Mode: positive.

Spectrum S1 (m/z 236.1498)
75.0441[5%] C3H7O2+ (C7H15NO3 lost)
95.0858[41%] C7H11+ (C3H11NO5 lost)
97.0651[81%] C6H9O+ (C4H13NO4 lost)
109.1014[25%] C8H13+ (C2H9NO5 lost)
115.0755[10%] C6H11O2+ (C4H11NO3 lost)
123.0805[9%]
127.0754[7%] C7H11O2+ (C3H11NO3 lost)
137.0960[25%] C9H13O+ (CH9NO4 lost)
147.0805[13%] C10H11O+ (H11NO4 lost)
155.1066[100%] C9H15O2+ (CH7NO3 lost)
165.0910[38%] C10H13O2+ (H9NO3 lost)
173.1172[5%] C9H17O3+ (CH5NO2 lost)
183.1014[34%] C10H15O3+ (2 H2O + NH3 lost)
201.1119[33%] C10H17O4+ (H2O + NH3 lost)
219.1229[7%] C10H19O5+ (NH3 lost)
Interpretation: Ion C10H22NO5+, likely [M+NH4]+ of C10H18O5; structure open. Confidence 0.99. RT 2.7 min.

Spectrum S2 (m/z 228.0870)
123.0806[4%]
136.0756[10%] C8H10NO+ (C2H4O4 lost)
163.9402[6%]
164.0702[7%] C9H10NO2+ (CH2O2 + H2O lost)
169.0856[7%] C9H13O3+ (CHNO2 lost)
181.9508[5%]
182.0810[25%] C9H12NO3+ (CH2O2 lost)
192.0653[19%] C10H10NO3+ (2 H2O lost)
210.0760[100%] C10H12NO4+ (H2O lost)
228.0865[14%] C10H14NO5+ (precursor)
Interpretation: Ion C10H14NO5+, likely [M+H]+ of C10H13NO5; structure open. Confidence 0.90. RT 2.8 min.

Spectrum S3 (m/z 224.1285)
58.0653[8%] C3H8N+ (C9H10O3 lost)
60.0809[5%] C3H10N+ (C9H8O3 lost)
72.9371[3%]
79.0543[5%] C6H7+ (C6H11NO3 lost)
91.0544[3%] C7H7+ (C5H11NO3 lost)
93.0701[17%] C7H9+ (C5H9NO3 lost)
110.0966[3%] C7H12N+ (C5H6O3 lost)
113.9639[13%]
119.0494[4%] C8H7O+ (C4H11NO2 lost)
121.0649[15%] C8H9O+ (C4H9NO2 lost)
131.9743[4%]
141.9586[14%]
155.9747[3%]
159.9691[18%]
164.0705[3%] C9H10NO2+ (C3H8O lost)
165.0546[29%] C9H9O3+ (C3H9N lost)
178.0862[4%] C10H12NO2+ (C2H6O lost)
200.9720[5%]
206.0811[13%]
206.1158[3%]
206.1442[5%]
224.1283[100%] C12H18NO3+ (precursor)
Interpretation: The ion is C12H18NO3+. Confidence 1.00. RT 2.5 min.

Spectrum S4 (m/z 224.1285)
58.0654[9%] C3H8N+ (C9H10O3 lost)
60.0810[6%] C3H10N+ (C9H8O3 lost)
72.9372[3%]
79.0543[5%] C6H7+ (C6H11NO3 lost)
91.0543[3%] C7H7+ (C5H11NO3 lost)
93.0702[18%] C7H9+ (C5H9NO3 lost)
113.9639[12%]
119.0494[5%] C8H7O+ (C4H11NO2 lost)
121.0649[15%] C8H9O+ (C4H9NO2 lost)
131.9742[5%]
138.0913[2%] C8H12NO+ (C4H6O2 lost)
141.9587[13%]
155.9746[3%]
159.9691[16%]
165.0546[32%] C9H9O3+ (C3H9N lost)
177.9561[2%]
178.0860[3%] C10H12NO2+ (C2H6O lost)
200.9721[4%]
206.0812[10%]
206.1171[4%] C12H16NO2+ (H2O lost)
207.0513[16%]
224.1283[100%] C12H18NO3+ (precursor)
Interpretation: The ion is C12H18NO3+. Confidence 1.00. RT 2.6 min.

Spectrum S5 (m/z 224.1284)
58.0654[8%] C3H8N+ (C9H10O3 lost)
60.0810[5%] C3H10N+ (C9H8O3 lost)
72.9371[1%]
79.0543[4%] C6H7+ (C6H11NO3 lost)
90.9480[1%]
91.0543[2%] C7H7+ (C5H11NO3 lost)
93.0701[16%] C7H9+ (C5H9NO3 lost)
113.9638[8%]
119.0493[4%] C8H7O+ (C4H11NO2 lost)
121.0649[12%] C8H9O+ (C4H9NO2 lost)
131.9743[2%]
141.9587[8%]
155.9746[3%]
156.9830[1%]
159.9691[11%]
164.1068[2%] C10H14NO+ (C2H4O2 lost)
165.0546[28%] C9H9O3+ (C3H9N lost)
177.9560[2%]
178.0860[2%] C10H12NO2+ (C2H6O lost)
200.9721[5%]
206.1174[2%] C12H16NO2+ (H2O lost)
224.1283[100%] C12H18NO3+ (precursor)
Interpretation: The ion is C12H18NO3+. Confidence 1.00. RT 2.4 min.

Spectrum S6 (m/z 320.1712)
74.0965[64%]
97.0650[41%] C6H9O+
101.0601[33%] C5H9O2+
103.0393[18%] C4H7O3+
115.0756[38%] C6H11O2+
125.0599[20%] C7H9O2+ (C7H17NO5 lost)
137.0959[32%] C9H13O+ (C5H13NO6 lost)
143.0702[45%] C7H11O3+ (C7H15NO4 lost)
155.1066[28%] C9H15O2+ (C5H11NO5 lost)
157.0862[18%] C8H13O3+ (C6H13NO4 lost)
172.0607[17%] C7H10NO4+ (C7H16O3 lost)
179.1066[20%] C11H15O2+ (C3H11NO5 lost)
181.0857[63%]
183.1014[100%] C10H15O3+ (C4H11NO4 lost)
199.0963[74%] C10H15O4+ (C4H11NO3 lost)
203.1068[19%] C13H15O2+ (CH11NO5 lost)
221.1171[21%] C13H17O3+ (CH9NO4 lost)
225.1124[54%] C12H17O4+ (C2H9NO3 lost)
239.1276[28%] C13H19O4+ (CH7NO3 lost)
257.1384[22%] C13H21O5+ (CH5NO2 lost)
267.1230[27%] C14H19O5+ (2 H2O + NH3 lost)
285.1335[46%] C14H21O6+ (H2O + NH3 lost)
Interpretation: The ion is C14H26NO7+. Confidence 0.97. RT 2.6 min.

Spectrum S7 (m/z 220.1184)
85.0285[8%] C4H5O2+ (C5H13NO3 lost)
103.0393[100%] C4H7O3+ (C5H11NO2 lost)
121.0649[37%] C8H9O+ (CH9NO4 lost)
123.0805[13%]
167.0702[24%] C9H11O3+ (2 H2O + NH3 lost)
185.0807[18%] C9H13O4+ (H2O + NH3 lost)
203.0912[27%] C9H15O5+ (NH3 lost)
Interpretation: The ion is C9H18NO5+. Confidence 1.00. RT 2.4 min.

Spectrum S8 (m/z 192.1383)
58.0653[11%] C3H8N+ (C9H10O lost)
105.0701[9%] C8H9+ (C4H9NO lost)
133.0647[45%] C9H9O+ (C3H9N lost)
192.1380[100%] C12H18NO+ (precursor)
Interpretation: The ion is C12H18NO+. Confidence 0.91. RT 2.6 min.
Possible structures for C12H18NO [M]+ (probability): (4-acetylphenyl)methyl-trimethylazanium, CC(=O)c1ccc(C[N+](C)(C)C)cc1: 30% | not listed: 70%

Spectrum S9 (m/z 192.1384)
58.0653[14%] C3H8N+ (C9H10O lost)
105.0701[10%] C8H9+ (C4H9NO lost)
133.0647[53%] C9H9O+ (C3H9N lost)
192.1379[100%] C12H18NO+ (precursor)
Interpretation: The ion is C12H18NO+. Confidence 0.91. RT 2.4 min.
Possible structures for C12H18NO [M]+ (probability): (4-acetylphenyl)methyl-trimethylazanium, CC(=O)c1ccc(C[N+](C)(C)C)cc1: 30% | not listed: 70%

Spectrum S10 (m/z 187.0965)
59.0493[4%] C3H7O+ (C6H8O3 lost)
81.0700[17%] C6H9+ (C3H6O4 lost)
83.0492[20%] C5H7O+ (C4H8O3 lost)
87.0442[11%] C4H7O2+ (C5H8O2 lost)
95.0858[13%] C7H11+ (C2H4O4 lost)
107.0857[4%] C8H11+ (CH4O4 lost)
109.0650[28%] C7H9O+ (C2H6O3 lost)
111.0443[26%] C6H7O2+ (C3H8O2 lost)
123.0805[16%]
126.0913[8%]
127.0754[7%] C7H11O2+ (C2H4O2 lost)
129.0546[100%] C6H9O3+ (C3H6O lost)
141.0909[10%] C8H13O2+ (CH2O2 lost)
151.0753[11%] C9H11O2+ (2 H2O lost)
169.0855[14%] C9H13O3+ (H2O lost)
169.0974[12%]
Interpretation: The ion is C9H15O4+. Confidence 1.00. RT 2.8 min.

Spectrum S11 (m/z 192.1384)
58.0653[13%] C3H8N+ (C9H10O lost)
105.0701[8%] C8H9+ (C4H9NO lost)
133.0647[50%] C9H9O+ (C3H9N lost)
192.1380[100%] C12H18NO+ (precursor)
Interpretation: The ion is C12H18NO+. Confidence 0.91. RT 2.3 min.
Possible structures for C12H18NO [M]+ (probability): (4-acetylphenyl)methyl-trimethylazanium, CC(=O)c1ccc(C[N+](C)(C)C)cc1: 30% | not listed: 70%

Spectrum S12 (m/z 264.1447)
97.0651[6%] C6H9O+ (C5H13NO5 lost)
99.0807[6%] C6H11O+ (C5H11NO5 lost)
101.0601[4%] C5H9O2+ (C6H13NO4 lost)
103.0393[30%] C4H7O3+ (C7H15NO3 lost)
109.0650[15%] C7H9O+ (C4H13NO5 lost)
121.1013[4%] C9H13+ (C2H9NO6 lost)
123.0806[15%]
127.0754[20%] C7H11O2+ (C4H11NO4 lost)
129.0546[11%] C6H9O3+ (C5H13NO3 lost)
141.0907[4%] C8H13O2+ (C3H9NO4 lost)
145.0860[31%] C7H13O3+ (C4H9NO3 lost)
165.0910[5%] C10H13O2+ (CH9NO4 lost)
169.0859[100%] C9H13O3+ (C2H9NO3 lost)
183.1015[27%] C10H15O3+ (CH7NO3 lost)
193.0858[6%] C11H13O3+ (H9NO3 lost)
211.0964[13%] C11H15O4+ (2 H2O + NH3 lost)
229.1073[15%] C11H17O5+ (H2O + NH3 lost)
247.1176[10%] C11H19O6+ (NH3 lost)
Interpretation: The ion is C11H22NO6+. Confidence 0.99. RT 2.7 min.

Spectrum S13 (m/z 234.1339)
83.0491[6%] C5H7O+ (C5H13NO4 lost)
97.0651[100%] C6H9O+ (C4H11NO4 lost)
109.0650[4%] C7H9O+ (C3H11NO4 lost)
111.0442[9%] C6H7O2+ (C4H13NO3 lost)
111.0806[58%] C7H11O+ (C3H9NO4 lost)
125.0961[7%] C8H13O+ (C2H7NO4 lost)
139.0752[57%] C8H11O2+ (C2H9NO3 lost)
153.0909[11%] C9H13O2+ (CH7NO3 lost)
155.0703[9%] C8H11O3+ (C2H9NO2 lost)
157.0857[7%] C8H13O3+ (C2H7NO2 lost)
171.1015[8%] C9H15O3+ (CH5NO2 lost)
173.0806[14%] C8H13O4+ (C2H7NO lost)
181.0854[6%] C10H13O3+ (2 H2O + NH3 lost)
199.0599[15%]
199.0964[9%] C10H15O4+ (H2O + NH3 lost)
217.0745[5%]
217.1071[42%] C10H17O5+ (NH3 lost)
Interpretation: Ion C10H20NO5+, likely [M+NH4]+ of C10H16O5; structure open. Confidence 0.97. RT 2.5 min.

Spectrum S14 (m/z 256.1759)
89.0599[100%] C4H9O2+ (piece *CCOCCO)
133.0859[61%] C6H13O3+ (piece *CCOCCOCCO)
151.0965[5%] C6H15O4+ (piece *OCCOCCOCCO)
177.1120[10%] C8H17O4+ (piece *CCOCCOCCOCCO)
195.1225[4%] C8H19O5+ (piece *OCCOCCOCCOCCO)
239.1489[79%] C10H23O6+ (NH3 lost)
Interpretation: pentaethylene glycol, OCCOCCOCCOCCOCCO; C10H22O6, [M+NH4]+. No standard was run. Likely class: Organooxygen compounds. Confidence 0.91. RT 2.7 min.
Possible structures for C10H22O6 [M+NH4]+ (probability): pentaethylene glycol, OCCOCCOCCOCCOCCO: 91% | not listed: 9%

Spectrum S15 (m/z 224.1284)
58.0653[9%] C3H8N+ (C9H10O3 lost)
60.0809[6%] C3H10N+ (C9H8O3 lost)
79.0543[6%] C6H7+ (C6H11NO3 lost)
91.0544[3%] C7H7+ (C5H11NO3 lost)
93.0701[20%] C7H9+ (C5H9NO3 lost)
113.9638[4%]
119.0493[4%] C8H7O+ (C4H11NO2 lost)
121.0649[16%] C8H9O+ (C4H9NO2 lost)
131.9742[1%]
141.9586[5%]
155.9747[2%]
159.9691[6%]
165.0546[32%] C9H9O3+ (C3H9N lost)
177.9562[1%]
200.9721[2%]
206.1172[2%] C12H16NO2+ (H2O lost)
224.1283[100%] C12H18NO3+ (precursor)
Interpretation: The ion is C12H18NO3+. Confidence 1.00. RT 2.2 min.

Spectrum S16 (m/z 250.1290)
109.0650[42%] C7H9O+ (C3H11NO5 lost)
111.0443[6%] C6H7O2+ (C4H13NO4 lost)
123.0805[7%]
127.0754[11%] C7H11O2+ (C3H9NO4 lost)
145.0859[7%] C7H13O3+ (C3H7NO3 lost)
169.0858[100%] C9H13O3+ (CH7NO3 lost)
179.0701[4%] C10H11O3+ (H9NO3 lost)
187.0963[31%] C9H15O4+ (CH5NO2 lost)
215.0916[14%] C10H15O5+ (H2O + NH3 lost)
233.1021[16%] C10H17O6+ (NH3 lost)
250.1269[11%] C10H20NO6+ (precursor)
Interpretation: The ion is C10H20NO6+. Confidence 1.00. RT 2.7 min.

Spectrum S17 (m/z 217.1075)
83.0493[17%] C5H7O+ (C5H10O4 lost)
89.0599[19%] C4H9O2+ (C6H8O3 lost)
97.0651[25%] C6H9O+ (C4H8O4 lost)
101.0601[16%] C5H9O2+ (C5H8O3 lost)
107.0494[11%] C7H7O+ (C3H10O4 lost)
109.0649[12%] C7H9O+ (C3H8O4 lost)
111.0443[71%] C6H7O2+ (C4H10O3 lost)
111.0807[21%] C7H11O+ (C3H6O4 lost)
113.0599[10%] C6H9O2+ (C4H8O3 lost)
117.0548[11%] C5H9O3+ (C5H8O2 lost)
129.0546[22%] C6H9O3+ (C4H8O2 lost)
139.0752[14%] C8H11O2+ (C2H6O3 lost)
141.0546[35%] C7H9O3+ (C3H8O2 lost)
153.0909[14%] C9H13O2+ (CH2O2 + H2O lost)
155.0703[89%] C8H11O3+ (C2H6O2 lost)
159.0653[29%] C7H11O4+ (C3H6O lost)
173.0809[94%] C8H13O4+ (C2H4O lost)
181.0495[34%]
181.0856[11%] C10H13O3+ (2 H2O lost)
199.0600[16%]
199.0963[18%] C10H15O4+ (H2O lost)
217.1071[100%] C10H17O5+ (precursor)
Interpretation: Ion formula probably C10H17O5+. Confidence 0.66. RT 2.8 min.

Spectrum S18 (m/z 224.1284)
58.0653[10%] C3H8N+ (C9H10O3 lost)
60.0809[5%] C3H10N+ (C9H8O3 lost)
79.0543[6%] C6H7+ (C6H11NO3 lost)
91.0544[3%] C7H7+ (C5H11NO3 lost)
93.0701[18%] C7H9+ (C5H9NO3 lost)
113.9638[5%]
119.0493[5%] C8H7O+ (C4H11NO2 lost)
121.0649[15%] C8H9O+ (C4H9NO2 lost)
131.9742[2%]
141.9586[6%]
155.9746[2%]
159.9691[8%]
165.0545[31%] C9H9O3+ (C3H9N lost)
177.9560[1%]
200.9721[2%]
206.1175[3%] C12H16NO2+ (H2O lost)
224.1282[100%] C12H18NO3+ (precursor)
Interpretation: The ion is C12H18NO3+. Confidence 1.00. RT 2.3 min.

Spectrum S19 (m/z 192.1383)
58.0653[14%] C3H8N+ (C9H10O lost)
105.0701[7%] C8H9+ (C4H9NO lost)
133.0647[50%] C9H9O+ (C3H9N lost)
192.1380[100%] C12H18NO+ (precursor)
Interpretation: The ion is C12H18NO+. Confidence 0.91. RT 2.2 min.
Possible structures for C12H18NO [M]+ (probability): (4-acetylphenyl)methyl-trimethylazanium, CC(=O)c1ccc(C[N+](C)(C)C)cc1: 30% | not listed: 70%

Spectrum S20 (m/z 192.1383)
58.0653[13%] C3H8N+ (C9H10O lost)
105.0701[9%] C8H9+ (C4H9NO lost)
133.0647[49%] C9H9O+ (C3H9N lost)
192.1381[100%] C12H18NO+ (precursor)
Interpretation: The ion is C12H18NO+. Confidence 0.91. RT 2.7 min.
Possible structures for C12H18NO [M]+ (probability): (4-acetylphenyl)methyl-trimethylazanium, CC(=O)c1ccc(C[N+](C)(C)C)cc1: 30% | not listed: 70%

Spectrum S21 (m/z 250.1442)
109.0651[2%] C7H9O+ (C7H11NO2 lost)
113.0600[3%] C6H9O2+ (C8H11NO lost)
121.0887[7%] C8H11N+•
127.0389[2%] C6H7O3+ (C8H13N lost)
127.0754[3%] C7H11O2+ (C7H9NO lost)
129.0547[14%] C6H9O3+ (C8H11N lost)
151.0754[2%] C9H11O2+ (C5H9NO lost)
155.0702[2%] C8H11O3+ (C6H9N lost)
162.1277[13%] C11H16N+ (C3H4O3 lost)
164.1068[2%] C10H14NO+ (C4H6O2 lost)
169.0859[5%] C9H13O3+ (C5H7N lost)
173.0809[2%]
186.1275[3%] C13H16N+ (CH2O2 + H2O lost)
187.0964[7%]
197.0807[5%]
204.1383[38%] C13H18NO+ (CH2O2 lost)
214.1226[5%] C14H16NO+ (2 H2O lost)
215.0917[4%]
232.1338[13%] C14H18NO2+ (H2O lost)
233.1022[3%]
250.1440[100%] C14H20NO3+ (precursor)
Interpretation: The ion is C14H20NO3+. Confidence 1.00. RT 2.7 min.

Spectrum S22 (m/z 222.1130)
57.0337[2%] C3H5O+ (C9H11NO2 lost)
58.0653[25%] C3H8N+ (C9H8O3 lost)
59.0731[3%]
60.0809[5%] C3H10N+ (C9H6O3 lost)
83.0492[5%] C5H7O+ (C7H9NO2 lost)
91.0544[6%] C7H7+ (C5H9NO3 lost)
99.0443[4%] C5H7O2+ (C7H9NO lost)
99.0806[2%] C6H11O+ (C6H5NO2 lost)
117.0547[2%] C5H9O3+ (C7H7N lost)
118.0412[2%]
119.0492[24%] C8H7O+ (C4H9NO2 lost)
127.0390[15%] C6H7O3+ (C6H9N lost)
135.0439[6%] C8H7O2+ (C4H9NO lost)
141.0543[3%] C7H9O3+ (C5H7N lost)
141.0906[2%] C8H13O2+ (C4H3NO lost)
145.0498[2%]
145.0644[2%] C10H9O+ (C2H7NO2 lost)
159.0651[5%]
163.0388[23%] C9H7O3+ (C3H9N lost)
163.0752[11%] C10H11O2+ (C2H5NO lost)
178.1225[26%] C11H16NO+ (CO2 lost)
222.1127[100%] C12H16NO3+ (precursor)
Interpretation: The ion is C12H16NO3+. Confidence 1.00. RT 2.3 min.

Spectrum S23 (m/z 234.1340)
93.0702[8%] C7H9+ (C3H11NO5 lost)
95.0856[6%] C7H11+ (C3H9NO5 lost)
97.0651[100%] C6H9O+ (C4H11NO4 lost)
101.0601[10%] C5H9O2+ (C5H11NO3 lost)
109.0651[9%] C7H9O+ (C3H11NO4 lost)
111.0444[29%] C6H7O2+ (C4H13NO3 lost)
111.0807[64%] C7H11O+ (C3H9NO4 lost)
121.0648[8%] C8H9O+ (C2H11NO4 lost)
125.0962[14%] C8H13O+ (C2H7NO4 lost)
135.0805[7%] C9H11O+ (CH9NO4 lost)
139.0753[84%] C8H11O2+ (C2H9NO3 lost)
141.0544[8%] C7H9O3+ (C3H11NO2 lost)
153.0910[33%] C9H13O2+ (CH7NO3 lost)
155.0703[12%] C8H11O3+ (C2H9NO2 lost)
157.0861[13%] C8H13O3+ (C2H7NO2 lost)
171.1016[32%] C9H15O3+ (CH5NO2 lost)
173.0808[21%] C8H13O4+ (C2H7NO lost)
175.0753[11%]
181.0859[37%] C10H13O3+ (2 H2O + NH3 lost)
199.0601[16%]
199.0964[73%] C10H15O4+ (H2O + NH3 lost)
217.1073[67%] C10H17O5+ (NH3 lost)
Interpretation: The ion is C10H20NO5+. Confidence 1.00. RT 2.6 min.

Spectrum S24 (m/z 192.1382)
58.0653[13%] C3H8N+ (C9H10O lost)
97.0651[6%] C6H9O+ (C6H9N lost)
105.0701[9%] C8H9+ (C4H9NO lost)
133.0647[51%] C9H9O+ (C3H9N lost)
157.0858[3%]
192.1380[100%] C12H18NO+ (precursor)
Interpretation: The ion is C12H18NO+. Confidence 0.98. RT 2.5 min.
Possible structures for C12H18NO [M]+ (probability): (4-acetylphenyl)methyl-trimethylazanium, CC(=O)c1ccc(C[N+](C)(C)C)cc1: 40% | trimethyl-(2-oxo-1-phenylpropyl)azanium, CC(=O)C(c1ccccc1)[N+](C)(C)C: 4% | not listed: 56%

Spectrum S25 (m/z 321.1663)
98.0603[6%] C5H8NO+
126.0552[18%] C6H8NO2+ (C7H17NO5 lost)
138.0549[100%] C7H8NO2+ (C6H17NO5 lost)
144.0655[20%] C6H10NO3+ (C7H15NO4 lost)
168.0656[40%] C8H10NO3+ (C5H15NO4 lost)
186.0761[48%] C8H12NO4+ (C5H13NO3 lost)
276.1082[63%] C11H18NO7+ (C2H7N lost)
303.1338[11%]
Interpretation: The ion is C13H25N2O7+. Likely class: Organooxygen compounds. Confidence 1.00. RT 2.3 min.

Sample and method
Species named by the depositors: Cyanobacteria
Instrument: Q Exactive
Study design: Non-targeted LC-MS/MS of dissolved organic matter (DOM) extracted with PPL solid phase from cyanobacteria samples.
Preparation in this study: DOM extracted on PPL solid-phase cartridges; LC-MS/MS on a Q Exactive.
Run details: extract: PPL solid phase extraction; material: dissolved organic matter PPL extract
Project: Non-targeted LC-MS/MS from Cyano-DOM PPL Extracts
MassIVE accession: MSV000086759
